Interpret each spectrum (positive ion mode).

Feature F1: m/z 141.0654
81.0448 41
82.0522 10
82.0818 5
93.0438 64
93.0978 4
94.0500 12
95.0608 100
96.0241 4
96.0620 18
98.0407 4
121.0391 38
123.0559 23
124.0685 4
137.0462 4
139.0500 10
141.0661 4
Ion C6H9N2O2+, likely [M+H]+ of C6H8N2O2; structure open. It comes off at 17 s.
Fragment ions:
- m/z 81.0448 C4H5N2+
- m/z 93.0438 C5H5N2+
- m/z 95.0608 C5H7N2+
- m/z 123.0559 C6H7N2O+
- m/z 141.0661 C6H9N2O2+ (precursor)
Chance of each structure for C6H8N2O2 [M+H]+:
- 36% imidazole propionate, O=C(O)CCc1c[nH]cn1
- 4% 1-hydroxy-3-(1H-imidazol-4-yl)propan-2-one, O=C(CO)Cc1c[nH]cn1
- 60% not listed

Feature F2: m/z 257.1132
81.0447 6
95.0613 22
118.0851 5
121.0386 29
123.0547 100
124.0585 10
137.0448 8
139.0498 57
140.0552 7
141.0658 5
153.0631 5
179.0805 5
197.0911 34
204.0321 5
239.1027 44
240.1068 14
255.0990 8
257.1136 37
Tentative composition C11H17N2O5+. It comes off at 18 s.
Fragment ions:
- m/z 81.0447 C4H5N2+
- m/z 118.0851 C5H12NO2+
- m/z 121.0386 C6H5N2O+
- m/z 123.0547 C6H7N2O+
- m/z 137.0448 C4H9O5+
- m/z 139.0498 C6H7N2O2+
- m/z 141.0658 C6H9N2O2+
- m/z 179.0805 C9H11N2O2+
- m/z 197.0911 C9H13N2O3+
- m/z 239.1027 C11H15N2O4+
- m/z 257.1136 C11H17N2O5+ (precursor)

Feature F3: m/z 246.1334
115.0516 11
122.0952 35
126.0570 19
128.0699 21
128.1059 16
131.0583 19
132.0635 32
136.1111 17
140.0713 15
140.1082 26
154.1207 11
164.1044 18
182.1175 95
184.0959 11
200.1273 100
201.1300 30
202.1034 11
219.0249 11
Ion formula C11H20NO5+; adduct and structure open. Likely class: Carboxylic acids and derivatives. It comes off at 24 s.
Fragment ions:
- m/z 122.0952 C8H12N+
- m/z 128.0699 C6H10NO2+
- m/z 128.1059 C7H14NO+
- m/z 136.1111 C9H14N+
- m/z 182.1175 C10H16NO2+
- m/z 184.0959 C9H14NO3+
- m/z 200.1273 C10H18NO3+

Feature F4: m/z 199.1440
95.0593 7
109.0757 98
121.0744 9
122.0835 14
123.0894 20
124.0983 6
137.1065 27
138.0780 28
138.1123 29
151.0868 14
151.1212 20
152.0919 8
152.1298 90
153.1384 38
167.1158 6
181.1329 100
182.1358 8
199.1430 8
Ion formula C10H19N2O2+; adduct and structure open. Likely class: Azoles. It comes off at 26 s.
Fragment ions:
- m/z 95.0593 C5H7N2+
- m/z 109.0757 C6H9N2+
- m/z 122.0835 C7H10N2+•
- m/z 137.1065 C8H13N2+
- m/z 138.0780 C7H10N2O+•
- m/z 151.0868 C8H11N2O+
- m/z 153.1384 C9H17N2+
- m/z 181.1329 C10H17N2O+
- m/z 199.1430 C10H19N2O2+ (precursor)

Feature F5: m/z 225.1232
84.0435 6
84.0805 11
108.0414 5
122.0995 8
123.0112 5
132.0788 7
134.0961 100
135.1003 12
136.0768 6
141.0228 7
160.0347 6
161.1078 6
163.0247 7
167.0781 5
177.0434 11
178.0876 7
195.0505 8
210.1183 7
Ion formula C11H17N2O3+; adduct and structure open. It comes off at 66 s.
Fragment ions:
- m/z 84.0435 C4H6NO+
- m/z 84.0805 C5H10N+
- m/z 134.0961 C9H12N+
- m/z 161.1078 C10H13N2+

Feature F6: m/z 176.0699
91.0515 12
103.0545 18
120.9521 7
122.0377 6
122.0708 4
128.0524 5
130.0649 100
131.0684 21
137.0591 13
Ion C10H10NO2+, likely [M+H]+ of C10H9NO2; structure open. Likely class: Indoles and derivatives. It comes off at 169 s.
Fragment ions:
- m/z 103.0545 C8H7+
- m/z 130.0649 C9H8N+
- m/z 137.0591 C8H9O2+
Chance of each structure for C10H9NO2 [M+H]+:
- 37% Indole-3-acetic acid, O=C(O)Cc1c[nH]c2ccccc12
- 63% not listed

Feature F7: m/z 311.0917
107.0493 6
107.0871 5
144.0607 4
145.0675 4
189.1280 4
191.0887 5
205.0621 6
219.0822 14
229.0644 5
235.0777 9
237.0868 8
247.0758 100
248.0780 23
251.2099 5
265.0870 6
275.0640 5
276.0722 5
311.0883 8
Ion formula C18H15O5+; adduct and structure open. It comes off at 208 s.
Fragment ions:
- m/z 107.0493 C7H7O+
- m/z 229.0644 C17H9O+
- m/z 247.0758 C17H11O2+
- m/z 311.0883 C18H15O5+ (precursor)

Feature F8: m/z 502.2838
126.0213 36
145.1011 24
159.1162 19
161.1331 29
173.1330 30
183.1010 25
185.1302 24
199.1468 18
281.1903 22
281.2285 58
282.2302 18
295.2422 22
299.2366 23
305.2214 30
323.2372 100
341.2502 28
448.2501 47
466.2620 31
Ion C25H44NO7S+, likely [M+H]+ of C25H43NO7S; structure open. Likely class: Steroids and steroid derivatives. It comes off at 224 s.
Fragment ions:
- m/z 126.0213 C2H8NO3S+
- m/z 145.1011 C11H13+
- m/z 159.1162 C12H15+
- m/z 183.1010 C10H15O3+
- m/z 199.1468 C15H19+
- m/z 281.2285 C18H33S+
- m/z 295.2422 C22H31+
- m/z 299.2366 C21H31O+
- m/z 323.2372 C23H31O+
- m/z 341.2502 C20H37O2S+
- m/z 448.2501 C25H38NO4S+
- m/z 466.2620 C25H40NO5S+
Chance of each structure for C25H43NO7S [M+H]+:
- 21% CC(CC(=O)NCCS(=O)(=O)O)C1CCC2C3C(O)C(O)C4CC(O)CCC4(C)C3CCC12C (in silico)
- 5% CC12CCC(O)CC1CC(O)C1C2CC(O)C2(C)C(CCCC(=O)NCCS(=O)(=O)O)CCC12
- 3% CC(CC(=O)NCCS(=O)(=O)O)C1CCC2C3C(O)CC4CC(O)CCC4(C)C3CC(O)C12C
- 71% not listed

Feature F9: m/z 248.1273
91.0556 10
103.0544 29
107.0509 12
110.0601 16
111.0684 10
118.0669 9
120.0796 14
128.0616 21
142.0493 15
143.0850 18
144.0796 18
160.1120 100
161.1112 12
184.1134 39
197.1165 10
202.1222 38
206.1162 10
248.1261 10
Ion C14H18NO3+, likely [M+H]+ of C14H17NO3; structure open. Likely class: Carboxylic acids and derivatives. It comes off at 253 s.
Fragment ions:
- m/z 103.0544 C8H7+
- m/z 110.0601 C6H8NO+
- m/z 120.0796 C8H10N+
- m/z 128.0616 C10H8+•
- m/z 142.0493 C6H8NO3+
- m/z 143.0850 C11H11+
- m/z 144.0796 C10H10N+
- m/z 160.1120 C11H14N+
- m/z 202.1222 C13H16NO+
- m/z 206.1162 C12H16NO2+
- m/z 248.1261 C14H18NO3+ (precursor)
Chance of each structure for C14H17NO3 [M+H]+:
- 45% 2-(4-oxopent-2-en-2-ylamino)-3-phenylpropanoic acid, CC(=O)C=C(C)NC(Cc1ccccc1)C(=O)O
- 55% not listed

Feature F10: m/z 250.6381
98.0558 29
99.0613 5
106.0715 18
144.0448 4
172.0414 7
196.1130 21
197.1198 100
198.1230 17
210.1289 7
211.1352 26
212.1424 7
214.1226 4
Unknown. It comes off at 289 s.

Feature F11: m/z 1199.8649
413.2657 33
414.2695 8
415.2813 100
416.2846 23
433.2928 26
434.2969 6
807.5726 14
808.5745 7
Not annotated. It comes off at 360 s.

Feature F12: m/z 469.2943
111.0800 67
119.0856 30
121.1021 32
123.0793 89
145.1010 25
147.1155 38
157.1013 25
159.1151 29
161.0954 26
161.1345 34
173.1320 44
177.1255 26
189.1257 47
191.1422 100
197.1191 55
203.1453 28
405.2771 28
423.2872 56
Ion formula C29H41O5+; adduct and structure open. It comes off at 363 s.
Fragment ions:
- m/z 111.0800 C7H11O+
- m/z 119.0856 C9H11+
- m/z 123.0793 C8H11O+
- m/z 145.1010 C11H13+
- m/z 147.1155 C11H15+
- m/z 157.1013 C12H13+
- m/z 161.0954 C11H13O+
- m/z 173.1320 C13H17+
- m/z 191.1422 C13H19O+
- m/z 405.2771 C28H37O2+
- m/z 423.2872 C28H39O3+

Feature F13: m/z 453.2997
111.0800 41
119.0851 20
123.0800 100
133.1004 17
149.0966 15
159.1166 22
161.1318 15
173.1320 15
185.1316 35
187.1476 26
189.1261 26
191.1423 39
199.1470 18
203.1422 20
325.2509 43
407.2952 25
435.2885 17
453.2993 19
Ion C29H41O4+, likely [M+H]+ of C29H40O4; structure open. It comes off at 380 s.
Fragment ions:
- m/z 111.0800 C7H11O+
- m/z 119.0851 C9H11+
- m/z 123.0800 C8H11O+
- m/z 133.1004 C10H13+
- m/z 149.0966 C10H13O+
- m/z 159.1166 C12H15+
- m/z 161.1318 C12H17+
- m/z 173.1320 C13H17+
- m/z 185.1316 C14H17+
- m/z 187.1476 C14H19+
- m/z 189.1261 C13H17O+
- m/z 191.1423 C13H19O+
- m/z 199.1470 C15H19+
- m/z 203.1422 C14H19O+
- m/z 325.2509 C23H33O+
- m/z 407.2952 C28H39O2+
- m/z 435.2885 C29H39O3+
- m/z 453.2993 C29H41O4+ (precursor)

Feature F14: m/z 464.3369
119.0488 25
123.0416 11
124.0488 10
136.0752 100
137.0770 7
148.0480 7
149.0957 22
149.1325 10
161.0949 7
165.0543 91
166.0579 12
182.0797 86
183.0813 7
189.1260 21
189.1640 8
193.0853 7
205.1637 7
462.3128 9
Ion C27H46NO5+, likely [M+H]+ of C27H45NO5; structure open. Likely class: Carboxylic acids and derivatives. It comes off at 397 s.
Fragment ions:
- m/z 119.0488 C8H7O+
- m/z 136.0752 C8H10NO+
- m/z 149.0957 C10H13O+
- m/z 149.1325 C11H17+
- m/z 161.0949 C11H13O+
- m/z 165.0543 C9H9O3+
- m/z 182.0797 C9H12NO3+
- m/z 189.1260 C13H17O+
- m/z 189.1640 C14H21+
- m/z 193.0853 C11H13O3+

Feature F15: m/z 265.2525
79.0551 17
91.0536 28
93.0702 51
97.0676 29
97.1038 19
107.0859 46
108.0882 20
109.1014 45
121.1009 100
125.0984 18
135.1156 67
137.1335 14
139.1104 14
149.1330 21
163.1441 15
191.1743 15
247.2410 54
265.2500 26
Ion formula C18H33O+; adduct and structure open. It comes off at 425 s.
Fragment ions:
- m/z 91.0536 C7H7+
- m/z 93.0702 C7H9+
- m/z 107.0859 C8H11+
- m/z 109.1014 C8H13+
- m/z 121.1009 C9H13+
- m/z 135.1156 C10H15+
- m/z 139.1104 C9H15O+
- m/z 149.1330 C11H17+
- m/z 247.2410 C18H31+
- m/z 265.2500 C18H33O+ (precursor)

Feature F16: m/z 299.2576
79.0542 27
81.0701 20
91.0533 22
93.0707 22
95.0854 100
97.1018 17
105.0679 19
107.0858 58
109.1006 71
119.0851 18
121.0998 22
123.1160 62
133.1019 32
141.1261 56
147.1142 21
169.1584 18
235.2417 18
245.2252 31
Ion formula C18H35O3+; adduct and structure open. Likely class: Fatty Acyls. It comes off at 435 s.
Fragment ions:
- m/z 79.0542 C6H7+
- m/z 81.0701 C6H9+
- m/z 91.0533 C7H7+
- m/z 95.0854 C7H11+
- m/z 97.1018 C7H13+
- m/z 107.0858 C8H11+
- m/z 109.1006 C8H13+
- m/z 119.0851 C9H11+
- m/z 123.1160 C9H15+
- m/z 141.1261 C9H17O+
- m/z 169.1584 C11H21O+
- m/z 235.2417 C17H31+
- m/z 245.2252 C18H29+

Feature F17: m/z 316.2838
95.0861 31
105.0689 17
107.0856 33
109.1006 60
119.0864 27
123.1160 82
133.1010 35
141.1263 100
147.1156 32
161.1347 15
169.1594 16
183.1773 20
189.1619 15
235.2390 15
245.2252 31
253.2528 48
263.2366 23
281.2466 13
Ion C18H38NO3+, likely [M+NH4]+ of C18H34O3; structure open. Likely class: Fatty Acyls. It comes off at 435 s.
Fragment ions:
- m/z 95.0861 C7H11+
- m/z 105.0689 C8H9+
- m/z 107.0856 C8H11+
- m/z 109.1006 C8H13+
- m/z 123.1160 C9H15+
- m/z 133.1010 C10H13+
- m/z 141.1263 C9H17O+
- m/z 147.1156 C11H15+
- m/z 245.2252 C18H29+
- m/z 253.2528 C17H33O+
- m/z 263.2366 C18H31O+
- m/z 281.2466 C18H33O2+
Chance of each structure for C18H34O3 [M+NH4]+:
- 48% 10-Oxooctadecanoic acid, CCCCCCCCC(=O)CCCCCCCCC(=O)O
- 3% 9-Oxooctadecanoic acid, CCCCCCCCCC(=O)CCCCCCCC(=O)O
- 49% not listed

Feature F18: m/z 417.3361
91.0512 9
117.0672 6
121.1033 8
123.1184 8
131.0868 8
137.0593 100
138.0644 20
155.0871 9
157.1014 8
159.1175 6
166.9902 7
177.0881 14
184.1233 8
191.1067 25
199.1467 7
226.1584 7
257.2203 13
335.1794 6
Ion formula C27H45O3+; adduct and structure open. It comes off at 443 s.
Fragment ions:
- m/z 137.0593 C8H9O2+
- m/z 157.1014 C12H13+
- m/z 191.1067 C12H15O2+
- m/z 199.1467 C15H19+
Chance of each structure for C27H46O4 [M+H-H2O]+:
- 14% [16]-Gingerol, CCCCCCCCCCCCCCCC(O)CC(=O)CCc1ccc(O)c(OC)c1
- 86% not listed

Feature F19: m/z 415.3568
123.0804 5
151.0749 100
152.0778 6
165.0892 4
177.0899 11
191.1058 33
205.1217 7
Tentative composition C28H47O2+. Likely class: Prenol lipids. It comes off at 511 s.
Fragment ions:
- m/z 123.0804 C8H11O+
- m/z 151.0749 C9H11O2+
- m/z 177.0899 C11H13O2+
- m/z 191.1058 C12H15O2+
- m/z 205.1217 C13H17O2+

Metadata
Species: Mus musculus
Mass spectrometer: impact
This injection: method: C18 RP-UHPLC, Bruker Maxis Impact, positive ESI; material: caecum tissue; extract: methanol-water (1:1); health: healthy
Study: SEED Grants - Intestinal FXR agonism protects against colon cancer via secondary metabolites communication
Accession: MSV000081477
